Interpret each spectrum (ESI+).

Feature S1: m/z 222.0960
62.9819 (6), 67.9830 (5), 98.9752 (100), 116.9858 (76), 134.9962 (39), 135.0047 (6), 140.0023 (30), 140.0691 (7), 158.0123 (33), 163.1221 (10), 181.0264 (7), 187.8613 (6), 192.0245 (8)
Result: Not annotated. RT 10.4 min. Collision energy 40.

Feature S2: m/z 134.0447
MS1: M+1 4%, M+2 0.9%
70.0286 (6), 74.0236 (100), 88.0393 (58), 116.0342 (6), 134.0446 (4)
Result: The ion is C4H8NO4+. Likely class: Carboxylic acids and derivatives. RT 11.2 min. Collision energy 40.

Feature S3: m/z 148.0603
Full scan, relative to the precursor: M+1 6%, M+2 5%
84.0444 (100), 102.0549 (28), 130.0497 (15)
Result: Neutral losses: H2O (water) to 130.0497, CH2O2 (formic acid (or H2O + CO)) to 102.0549. Level 2: glutamic acid | C5H9NO4 | [M+H]+ | O=C(O)C(N)CCC(=O)O. RT 11.1 min. Collision energy 40.

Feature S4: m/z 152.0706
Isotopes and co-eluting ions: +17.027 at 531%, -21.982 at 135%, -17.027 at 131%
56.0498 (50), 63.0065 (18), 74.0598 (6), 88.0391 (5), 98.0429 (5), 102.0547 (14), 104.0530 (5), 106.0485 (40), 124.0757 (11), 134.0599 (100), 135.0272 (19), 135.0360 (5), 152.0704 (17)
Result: The ion is C8H10NO2+. RT 11.1 min. Collision energy 40.

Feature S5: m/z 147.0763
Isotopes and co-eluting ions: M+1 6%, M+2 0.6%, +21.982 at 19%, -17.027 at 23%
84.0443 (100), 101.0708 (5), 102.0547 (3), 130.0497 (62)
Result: Main product ions: 130.0497 C5H8NO3+, 102.0547 C4H8NO2+, 101.0708 C4H9N2O+, 84.0443 C4H6NO+. Level 2: Glutamine | C5H10N2O3 | [M+H]+ | NC(=O)CCC(N)C(=O)O. RT 10.4 min. Collision energy 40.

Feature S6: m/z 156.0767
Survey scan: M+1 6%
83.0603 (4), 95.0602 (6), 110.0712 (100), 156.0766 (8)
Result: [M+H]+, C6H9N3O2, NC(Cc1c[nH]cn1)C(=O)O, histidine [level 2] Stereochemistry is not determined. RT 11.2 min. Collision energy 40.

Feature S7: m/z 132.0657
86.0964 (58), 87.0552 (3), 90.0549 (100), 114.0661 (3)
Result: Ion C5H10NO3+, likely [M+H]+ of C5H9NO3; structure open. RT 10.0 min. Collision energy 40.
Candidates for C5H9NO3 [M+H]+, with the chance of each: N-acetylalanine, CC(=O)NC(C)C(=O)O 49%; something else 51%

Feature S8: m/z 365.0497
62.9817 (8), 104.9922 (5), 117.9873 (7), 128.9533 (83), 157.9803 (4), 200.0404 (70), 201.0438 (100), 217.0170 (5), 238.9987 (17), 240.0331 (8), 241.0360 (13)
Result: No annotation. RT 10.7 min. Collision energy 40.

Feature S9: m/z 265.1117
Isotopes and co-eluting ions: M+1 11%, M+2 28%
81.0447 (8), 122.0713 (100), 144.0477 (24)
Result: The ion is C12H17N4OS+. RT 10.2 min. Collision energy 40.

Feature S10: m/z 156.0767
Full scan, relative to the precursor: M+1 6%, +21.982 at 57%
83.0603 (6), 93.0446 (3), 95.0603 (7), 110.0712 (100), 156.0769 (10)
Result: [M+H]+ of C6H9N3O2: histidine, NC(Cc1c[nH]cn1)C(=O)O. RT 10.5 min. Collision energy 40.
Candidates for C6H9N3O2 [M+H]+, with the chance of each: histidine, NC(Cc1c[nH]cn1)C(=O)O 91%; something else 9%

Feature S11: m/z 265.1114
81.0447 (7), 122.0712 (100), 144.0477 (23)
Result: Assigned ions: 144.0477 C6H10NOS+, 122.0712 C6H8N3+, 81.0447 C4H5N2+. The ion is C12H17N4OS+. RT 11.1 min. Collision energy 40.

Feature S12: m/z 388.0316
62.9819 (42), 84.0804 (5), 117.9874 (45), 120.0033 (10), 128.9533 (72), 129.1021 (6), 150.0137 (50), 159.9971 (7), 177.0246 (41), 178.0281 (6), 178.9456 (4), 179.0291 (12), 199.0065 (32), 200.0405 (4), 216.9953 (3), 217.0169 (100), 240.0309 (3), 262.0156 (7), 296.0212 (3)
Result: No annotation. RT 10.6 min. Collision energy 40.

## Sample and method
Study organism: Homo sapiens
Acquired on: Thermo Q Exactive Plus Orbitrap
Preparation in this study: CD163 magnetic bead isolation of myeloid cells, dried, reconstituted in 50% acetonitrile; HILIC XBridge Amide column, Q Exactive Plus, positive/negative polarity switching, m/z 70-850.
Study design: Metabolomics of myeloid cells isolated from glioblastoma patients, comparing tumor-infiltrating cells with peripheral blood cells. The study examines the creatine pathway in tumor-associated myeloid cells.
Sample: chromatography: HILIC; Water''s Xbridge amide (100 x 3mm, 3.5 um); material: Brain
Title: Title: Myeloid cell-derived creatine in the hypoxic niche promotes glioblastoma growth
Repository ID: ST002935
